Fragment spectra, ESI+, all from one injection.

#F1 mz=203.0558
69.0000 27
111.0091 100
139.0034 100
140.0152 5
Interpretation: C8H11O6+; most likely C8H10O6 as [M+H]+. No structure assigned. Class: Carboxylic acids and derivatives. Observed at 49 s.
Chance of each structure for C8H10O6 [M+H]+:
Ethyl aconitate, CCOC(=O)C=C(CC(=O)O)C(=O)O 30%
3-ethoxycarbonylpent-2-enedioic acid, CCOC(=O)C(=CC(=O)O)CC(=O)O 22%
2-(3-ethoxy-3-oxopropylidene)propanedioic acid, CCOC(=O)CC=C(C(=O)O)C(=O)O 5%
other 43%
Peak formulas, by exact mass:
m/z 111.0091 C5H3O3+ (C3H8O3 lost)

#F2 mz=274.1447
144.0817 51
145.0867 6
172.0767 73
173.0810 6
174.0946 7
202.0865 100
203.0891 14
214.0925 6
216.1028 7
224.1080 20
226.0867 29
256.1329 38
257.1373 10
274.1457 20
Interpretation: C16H20NO3+; most likely C16H19NO3 as [M+H]+. No structure assigned. Class: Quinolines and derivatives. Observed at 196 s.
Chance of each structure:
COc1c(CC2OC2(C)C)c(=O)n(C)c2ccccc12 as [M+H]+ 14%
Edulinine, COc1c(CC(O)C(C)(C)O)c(=O)n(C)c2ccccc12 as [M+H-H2O]+ 11%
Orijanone, COc1c(CC(=O)C(C)C)c(=O)n(C)c2ccccc12 as [M+H]+ 11%
COc1c2c(nc3c(C)cccc13)OC(C(C)(C)O)C2 as [M+H]+ (in silico) 6%
other 58%
Peak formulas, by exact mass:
m/z 144.0817 C10H10N+
m/z 172.0767 C11H10NO+
m/z 202.0865 C12H12NO2+ (C4H8O lost)
m/z 216.1028 C13H14NO2+ (C3H6O lost)
m/z 224.1080 C15H14NO+ (CH6O2 lost)
m/z 226.0867 C14H12NO2+ (C2H8O lost)
m/z 274.1457 C16H20NO3+ precursor

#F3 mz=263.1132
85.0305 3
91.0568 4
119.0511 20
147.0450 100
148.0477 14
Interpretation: Unknown. Observed at 193 s.

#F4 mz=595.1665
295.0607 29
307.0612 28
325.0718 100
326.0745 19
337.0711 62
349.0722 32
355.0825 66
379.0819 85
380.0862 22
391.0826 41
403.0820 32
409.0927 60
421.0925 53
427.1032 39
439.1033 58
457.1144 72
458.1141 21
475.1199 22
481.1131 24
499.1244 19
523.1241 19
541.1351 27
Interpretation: C27H30O15, seen as [M+H]+. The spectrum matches Vicenin 2, O=c1cc(-c2ccc(O)cc2)oc2c(C3OC(CO)C(O)C(O)C3O)c(O)c(C3OC(CO)C(O)C(O)C3O)c(O)c12 (MSI level 2). Alternative with the same formula: 5,7-dihydroxy-3-(4-hydroxyphenyl)-6,8-bis[3,4,5-trihydroxy-6-(hydroxymethyl)oxan-2-yl]chromen-4-one (O=c1c(-c2ccc(O)cc2)coc2c(C3OC(CO)C(O)C(O)C3O)c(O)c(C3OC(CO)C(O)C(O)C3O)c(O)c12). Observed at 199 s.
Peak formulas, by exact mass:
m/z 295.0607 C17H11O5+
m/z 307.0612 C18H11O5+
m/z 325.0718 C18H13O6+
m/z 337.0711 C19H13O6+
m/z 355.0825 C19H15O7+
m/z 427.1032 C22H19O9+
m/z 457.1144 C23H21O10+
m/z 481.1131 C25H21O10+
m/z 499.1244 C25H23O11+ (C2H8O4 lost)
m/z 523.1241 C27H23O11+ (H8O4 lost)
m/z 541.1351 C27H25O12+ (3 H2O lost)

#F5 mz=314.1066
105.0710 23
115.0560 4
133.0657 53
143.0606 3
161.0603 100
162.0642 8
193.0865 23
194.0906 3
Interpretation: Composition C14H20NO5S+; not identified further. Observed at 183 s.
Peak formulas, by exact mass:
m/z 105.0710 C8H9+
m/z 115.0560 C9H7+
m/z 133.0657 C9H9O+
m/z 161.0603 C10H9O2+
m/z 193.0865 C11H13O3+

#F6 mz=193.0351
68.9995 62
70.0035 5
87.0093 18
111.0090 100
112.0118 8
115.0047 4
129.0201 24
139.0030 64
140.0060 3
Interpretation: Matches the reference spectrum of Citric acid. Formula C6H8O7, ion [M+H]+, structure O=C(O)CC(O)(CC(=O)O)C(=O)O. Stereochemistry is not determined. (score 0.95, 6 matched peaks). Observed at 17 s.
Peak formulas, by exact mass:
m/z 87.0093 C3H3O3+
m/z 111.0090 C5H3O3+ (CH6O4 lost)
m/z 129.0201 C5H5O4+ (CH2O2 + H2O lost)

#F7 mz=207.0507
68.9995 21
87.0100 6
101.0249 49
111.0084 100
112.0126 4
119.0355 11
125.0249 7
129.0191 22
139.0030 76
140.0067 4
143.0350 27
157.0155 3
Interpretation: C7H11O7+; most likely C7H10O7 as [M+H]+. No structure assigned. Class: Carboxylic acids and derivatives. Observed at 25 s.
Chance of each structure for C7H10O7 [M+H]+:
2-hydroxy-2-(2-methoxy-2-oxoethyl)butanedioic acid, COC(=O)CC(O)(CC(=O)O)C(=O)O 37%
3-Hydroxy-3-(methoxycarbonyl)pentanedioic acid, COC(=O)C(O)(CC(=O)O)CC(=O)O 6%
other 57%
Peak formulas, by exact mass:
m/z 101.0249 C4H5O3+
m/z 111.0084 C5H3O3+ (C2H8O4 lost)
m/z 119.0355 C4H7O4+ (C3H4O3 lost)
m/z 125.0249 C6H5O3+ (CH6O4 lost)
m/z 129.0191 C5H5O4+ (C2H6O3 lost)
m/z 143.0350 C6H7O4+ (CH2O2 + H2O lost)

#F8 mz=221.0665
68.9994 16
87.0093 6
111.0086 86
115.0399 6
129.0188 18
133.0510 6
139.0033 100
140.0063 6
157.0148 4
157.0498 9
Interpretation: C8H13O7+; most likely C8H12O7 as [M+H]+. No structure assigned. Class: Carboxylic acids and derivatives. Observed at 49 s.
Chance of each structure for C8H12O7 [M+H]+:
2-(2-ethoxy-2-oxoethyl)-2-hydroxybutanedioic acid, CCOC(=O)CC(O)(CC(=O)O)C(=O)O 40%
Citronensauredimethylester, COC(=O)CC(O)(CC(=O)OC)C(=O)O 4%
3-ethoxycarbonyl-3-hydroxypentanedioic acid, CCOC(=O)C(O)(CC(=O)O)CC(=O)O 3%
other 53%
Peak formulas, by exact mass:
m/z 87.0093 C3H3O3+
m/z 111.0086 C5H3O3+
m/z 115.0399 C5H7O3+
m/z 129.0188 C5H5O4+ (C3H8O3 lost)
m/z 133.0510 C5H9O4+ (C3H4O3 lost)
m/z 157.0148 C6H5O5+ (C2H8O2 lost)
m/z 157.0498 C7H9O4+ (CH2O2 + H2O lost)

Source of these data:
Source given for the study: food metagenome
Instrument: maXis
Run details: method: C18 RP-UHPLC, Bruker maXis Impact Q-TOF, positive mode LC-MS/MS; material: food and beverage; extract: ethanol
Title: Global Foodomics dataset 3500
Tags: food
